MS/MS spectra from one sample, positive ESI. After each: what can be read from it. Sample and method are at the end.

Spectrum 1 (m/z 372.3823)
+++ over 33%	316.3199 [C19H42NO2+ loss of C4H8] 372.3823 [precursor]
++ 8 to 33%	298.3097 [C19H40NO+ loss of C4H10O]
+ up to 8%	311.2936 283.2625 106.0860
Call: Ion formula C23H50NO2+; adduct and structure open. Estimated probability 0.99. Retention 30.0 min.

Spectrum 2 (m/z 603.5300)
+++ over 33%	603.5335 [precursor] 95.0854 [C7H11+] 109.1009 [C8H13+] 121.1009 [C9H13+] 97.1010 [C7H13+] 135.1164 [C10H15+]
++ 8 to 33%	265.2519 [C18H33O+] 123.1165 [C9H15+] 111.1166 [C8H15+] 149.1321 [C11H17+] 93.0697 [C7H9+] 107.0853 [C8H11+] 247.2411 [C18H31+] 163.1476 [C12H19+] 137.1321 [C10H17+] 151.1477 [C11H19+]
+ up to 8%	165.1634 [C12H21+] 153.1273 [C10H17O+] 263.2364 [C18H31O+] 161.1322 [C12H17+] 133.1007 [C10H13+] 111.0803 [C7H11O+] 97.0646 [C6H9O+] 177.1633 [C13H21+] 125.1319 [C9H17+] 175.1470 [C13H19+] 147.1157 [C11H15+] 341.3033
Call: C39H71O4+; most likely C39H72O5 as [M+H-H2O]+. No structure assigned. Estimated probability 0.90. Retention 33.5 min.

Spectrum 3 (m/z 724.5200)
+++ over 33%	266.2835 [C18H36N+] 364.2598 [C18H39NO4P+] 119.0852 [C9H11+] 361.2721 [C23H37O3+] 93.0697 [C7H9+] 95.0854 [C7H11+]
++ 8 to 33%	129.0541 [C6H9O3+] 91.0540 [C7H7+] 203.1788 [C15H23+] 105.0697 [C8H9+] 133.1008 [C10H13+] 121.1009 [C9H13+] 107.0852 [C8H11+] 131.0850 [C10H11+] 109.1008 [C8H13+] 145.1005 [C11H13+] 157.1005 [C12H13+] 147.1160 [C11H15+] 171.1160 [C13H15+] 117.0695 [C9H9+] 123.0799 [C8H11O+] 97.0646 [C6H9O+] 161.1317 [C12H17+] 135.1163 [C10H15+] 143.0856 [C11H11+] 129.0695 [C10H9+] 185.1329 [C14H17+]
+ up to 8%	284.2929 [C18H38NO+]
Call: Ion formula C41H75NO7P+; adduct and structure open. Likely class: Glycerophospholipids. Estimated probability 1.00. Retention 45.3 min.

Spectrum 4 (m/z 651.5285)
+++ over 33%	95.0853 [C7H11+] 91.0540 [C7H7+] 131.0851 [C10H11+] 93.0697 [C7H9+] 109.1009 [C8H13+] 105.0696 [C8H9+] 119.0852 [C9H11+] 117.0695 [C9H9+] 145.1006 [C11H13+]
++ 8 to 33%	107.0853 [C8H11+] 133.1008 [C10H13+] 97.1010 [C7H13+] 129.0695 [C10H9+] 651.5330 [precursor] 159.1163 [C12H15+] 123.1165 [C9H15+] 143.0850 [C11H11+] 157.1006 [C12H13+] 121.1009 [C9H13+] 111.1166 [C8H15+] 147.1163 [C11H15+] 173.1319 [C13H17+] 171.1160 [C13H15+] 137.1321 [C10H17+] 135.1163 [C10H15+] 201.1631 [C15H21+] 161.1319 [C12H17+] 341.3036 [C21H41O3+]
Call: C43H71O4+; most likely C43H72O5 as [M+H-H2O]+. No structure assigned. Estimated probability 0.95. Retention 44.7 min.

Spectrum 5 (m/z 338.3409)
+++ over 33%	338.3404 [precursor] 97.1009 [C7H13+] 303.3034 [C22H39+ loss of H2O + NH3] 95.0853 [C7H11+] 135.1164 [C10H15+] 149.1320 [C11H17+] 321.3144 [C22H41O+ loss of NH3] 114.0910 [C6H12NO+] 111.1165 [C8H15+] 109.1008 [C8H13+] 121.1009 [C9H13+] 128.1066 [C7H14NO+]
++ 8 to 33%	123.1164 [C9H15+] 111.0801 [C7H11O+] 100.0754 [C5H10NO+] 163.1476 [C12H19+] 139.1113 [C9H15O+] 125.0957 [C8H13O+] 97.0646 [C6H9O+] 107.0852 [C8H11+] 177.1633 [C13H21+] 153.1272 [C10H17O+] 142.1220 [C8H16NO+] 125.1323 [C9H17+] 156.1379 [C9H18NO+] 93.0697 [C7H9+] 137.1319 [C10H17+] 170.1533 [C10H20NO+]
Call: C22H44NO+; most likely C22H43NO as [M+H]+. No structure assigned. Likely class: Fatty Acyls. Estimated probability 0.94. Retention 32.0 min.

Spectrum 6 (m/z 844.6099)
+++ over 33%	264.2676 [C18H34N+]
++ 8 to 33%	252.2676 [C17H34N+] 184.0727 [C9H12O4+•] 282.2782 [C18H36NO+]
+ up to 8%	504.5123 [C34H66NO+] 520.5069 [C34H66NO2+] 659.5952 [C43H79O4+] 502.4966 256.2626
Call: C46H86NO12+; most likely C46H87NO13 as [M+H-H2O]+. No structure assigned. Likely class: Sphingolipids. Estimated probability 0.98. Retention 36.5 min.

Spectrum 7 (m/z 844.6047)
+++ over 33%	659.5978 [C43H79O4+]
++ 8 to 33%	520.5011 502.5064 264.1924
+ up to 8%	660.2421 504.5107
Call: Fragments are those of a phosphatidylserine. Mass fits PS 40:2, C46H86NO10P, as [M+H]+. Retention 34.2 min.

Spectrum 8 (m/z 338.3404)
+++ over 33%	338.3405 [precursor] 303.3036 [C22H39+ loss of H2O + NH3] 321.3144 [C22H41O+ loss of NH3]
++ 8 to 33%	97.1010 [C7H13+] 135.1165 [C10H15+] 149.1320 [C11H17+] 111.1166 [C8H15+] 95.0853 [C7H11+] 114.0910 [C6H12NO+] 109.1009 [C8H13+] 128.1066 [C7H14NO+] 163.1476 [C12H19+] 121.1009 [C9H13+] 123.1164 [C9H15+] 142.1221 [C8H16NO+]
+ up to 8%	177.1631 [C13H21+] 100.0755 [C5H10NO+] 139.1113 [C9H15O+] 111.0802 [C7H11O+] 125.1321 [C9H17+] 125.0957 [C8H13O+] 156.1379 [C9H18NO+] 184.1689 [C11H22NO+] 137.1321 [C10H17+] 97.0646 [C6H9O+] 212.2001 [C13H26NO+] 153.1268 [C10H17O+] 170.1534 [C10H20NO+]
Call: C22H44NO+; most likely C22H43NO as [M+H]+. No structure assigned. Estimated probability 0.97. Retention 29.8 min.

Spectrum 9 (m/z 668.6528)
+++ over 33%	284.2944 [C18H38NO+] 266.2838 [C18H36N+] 650.6437 [C42H84NO3+ loss of H2O]
++ 8 to 33%	632.6325 [C42H82NO2+ loss of 2 H2O] 95.0854 [C7H11+] 254.2837 [C17H36N+] 384.3824 [C24H50NO2+] 109.1010 [C8H13+]
+ up to 8%	97.1012 [C7H13+] 123.1166 [C9H15+] 111.1166 [C8H15+] 366.3717 602.6200
Call: C42H86NO4+; most likely C42H85NO4 as [M+H]+. No structure assigned. Likely class: Sphingolipids. Estimated probability 0.98. Retention 60.5 min.

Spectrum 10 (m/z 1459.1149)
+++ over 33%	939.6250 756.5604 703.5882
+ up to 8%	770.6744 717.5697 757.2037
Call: No confident match or formula. Retention 36.7 min.

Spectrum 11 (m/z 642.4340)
+++ over 33%	91.0541 [C7H7+]
++ 8 to 33%	129.0543 [C6H9O3+] 105.0333 [C7H5O+] 111.0439 [C6H7O2+]
+ up to 8%	413.3250 [C24H45O5+] 267.2676 [C18H35O+] 251.0905 171.0800 201.0907 95.0855 95.0491 109.1008 97.0283 127.0388 215.0700 173.0959 97.1010 105.0695 123.1166
Call: C38H60NO7+; most likely C38H56O7 as [M+NH4]+. No structure assigned. Estimated probability 0.97. Retention 30.4 min.
Candidates for C38H56O7 [M+NH4]+, with the chance of each: CCCCCCCCCCCCCCCCCC(=O)OCC(O)C1OC(c2ccccc2)OC2COC(c3ccccc3)OC21 0.12 | CC(C)CCCCCCCCCCCCCCC(=O)OCC(O)C1OC(c2ccccc2)OC2COC(c3ccccc3)OC21 0.04 | not listed 0.84

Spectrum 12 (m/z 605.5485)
+++ over 33%	605.5487 [precursor] 95.0854 [C7H11+] 109.1010 [C8H13+] 97.1010 [C7H13+] 135.1166 [C10H15+] 121.1010 [C9H13+] 123.1166 [C9H15+]
++ 8 to 33%	265.2520 [C18H33O+] 111.1167 [C8H15+] 149.1322 [C11H17+] 137.1321 [C10H17+] 93.0698 [C7H9+] 247.2417 [C18H31+] 151.1477 [C11H19+] 107.0853 [C8H11+] 267.2678 [C18H35O+] 549.3120
+ up to 8%	163.1478 [C12H19+] 165.1635 [C12H21+] 153.1274 [C10H17O+] 493.2481 125.1324 [C9H17+] 177.1630 [C13H21+] 249.2575 111.0802 113.0962 191.1784 97.0647
Call: Ion formula C39H73O4+; adduct and structure open. Estimated probability 1.00. Retention 33.2 min.

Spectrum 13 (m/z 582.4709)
+++ over 33%	582.4705 [precursor] 316.3199 [C19H42NO2+]
++ 8 to 33%	373.3174 298.3096 [C19H40NO+] 372.3095 [C21H42NO4+]
+ up to 8%	564.4598 [C34H62NO5+ loss of H2O] 240.2678 [C16H34N+] 456.3297 176.0911 342.2996 372.2375
Call: C34H64NO6+ fits the precursor and fragments; [M+H]+ of C34H63NO6. Structure not assigned. Retention 29.9 min.

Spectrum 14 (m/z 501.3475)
+++ over 33%	389.2232 [C23H34O3P+]
++ 8 to 33%	445.2857 [C27H42O3P+ loss of C4H8] 333.1607 [C19H26O3P+]
Call: C31H50O3P+; most likely C31H49O3P as [M+H]+. No structure assigned. Likely class: Benzene and substituted derivatives. Estimated probability 0.97. Retention 30.7 min.

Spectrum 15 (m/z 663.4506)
+++ over 33%	495.2642 [C30H40O4P+] 551.3273 [C34H48O4P+]
++ 8 to 33%	439.2022 [C26H32O4P+]
+ up to 8%	607.3893 [C38H56O4P+ loss of C4H8]
Call: Tris(2,4-di-tert-butylphenyl)phosphate, C42H63O4P, [M+H]+, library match (level 2). SMILES O(c1ccc(C(C)(C)C)cc1C(C)(C)C)P(=O)(Oc1ccc(C(C)(C)C)cc1C(C)(C)C)Oc1ccc(C(C)(C)C)cc1C(C)(C)C Isomers are not excluded. Retention 46.8 min.

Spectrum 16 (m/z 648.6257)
+++ over 33%	264.2680 [C18H34N+] 266.2839 [C18H36N+]
++ 8 to 33%	252.2679 [C17H34N+] 630.6167 [C42H80NO2+ loss of H2O] 282.2785 [C18H36NO+] 648.6270 [precursor]
+ up to 8%	265.2712 95.0854 [C7H11+] 109.1010 121.1010 97.1011 300.2892 135.1165 123.1166 284.2948
Call: Lipid: Cer 18:1;O2/24:1 (C42H81NO3, [M+H]+). Double-bond positions are not determined. Retention 55.8 min.

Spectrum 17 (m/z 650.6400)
+++ over 33%	632.6316 [C42H82NO2+ loss of H2O] 264.2679 [C18H34N+] 265.2712 266.2847 [C18H36N+] 650.6426 [precursor] 282.2784 [C18H36NO+]
++ 8 to 33%	253.2713 252.2677 [C17H34N+] 283.2816 284.2948 [C18H38NO+] 384.3821 [C24H50NO2+]
+ up to 8%	631.6179 300.2884 [C18H38NO2+] 95.0853 [C7H11+] 97.1010 [C7H13+] 268.2993 [C18H38N+] 368.3876 [C24H50NO+] 614.6234 [C42H80NO+ loss of 2 H2O] 109.1009 [C8H13+] 121.1009 [C9H13+] 254.2750 302.3052 [C18H40NO2+] 123.1163 184.0726 366.3708 135.1165 292.2992 111.1164
Call: [M+H]+ of Cer 18:1;O2/24:0, C42H83NO3 (rule-based lipid annotation). Retention 59.5 min.

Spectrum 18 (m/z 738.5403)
+++ over 33%	280.2990 [C19H38N+] 119.0852 [C9H11+] 378.2755 [C19H41NO4P+] 95.0853 [C7H11+] 133.1009 [C10H13+] 91.0541 [C7H7+] 129.0543 [C6H9O3+]
++ 8 to 33%	93.0697 [C7H9+] 105.0697 [C8H9+] 361.2734 [C23H37O3+] 121.1009 [C9H13+] 184.0729 [C5H15NO4P+] 203.1793 [C15H23+] 107.0852 [C8H11+] 147.1163 [C11H15+] 131.0854 [C10H11+] 117.0694 [C9H9+] 109.1008 [C8H13+] 157.1010 [C12H13+] 171.1160 [C13H15+] 185.0768 135.1167 [C10H15+] 97.0647 [C6H9O+] 186.0775 145.1006 [C11H13+] 161.1319 [C12H17+]
+ up to 8%	143.0856 [C11H11+] 175.1485 [C13H19+]
Call: Ion formula C42H77NO7P+; adduct and structure open. Estimated probability 1.00. Retention 45.7 min.

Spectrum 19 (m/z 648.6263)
+++ over 33%	264.2679 [C18H34N+]
++ 8 to 33%	252.2679 [C17H34N+] 282.2785 [C18H36NO+]
+ up to 8%	630.6160
Call: Lipid: Cer 18:1;O2/24:1 (C42H81NO3, [M+H]+). Retention 59.4 min.

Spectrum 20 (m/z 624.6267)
+++ over 33%	606.6173 [C40H80NO2+ loss of H2O] 284.2943 [C18H38NO+]
++ 8 to 33%	340.3567 [C22H46NO+] 266.2837 [C18H36N+]
+ up to 8%	302.3047 [C18H40NO2+] 588.6068 [C40H78NO+ loss of 2 H2O] 95.0853 [C7H11+] 268.2994 [C18H38N+] 109.1010 [C8H13+]
Call: Lipid Cer 40:0;O2 (C40H81NO3, [M+H]+), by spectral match. Only the total of carbons and double bonds is known. Retention 59.0 min.

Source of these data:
Organism: Homo sapiens
Mass spectrometer: LTQ Orbitrap Velos
Preparation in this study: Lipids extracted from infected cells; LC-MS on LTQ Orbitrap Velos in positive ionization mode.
Sample metadata: time: 60 h post-infection; material: cells; dose: MOI 5; strain: 2B4; method: lipidomics, positive ionization, LTQ Orbitrap Velos; treatment: icSARS-CoV infection
Title: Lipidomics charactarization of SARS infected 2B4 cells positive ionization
Keywords: proteomics
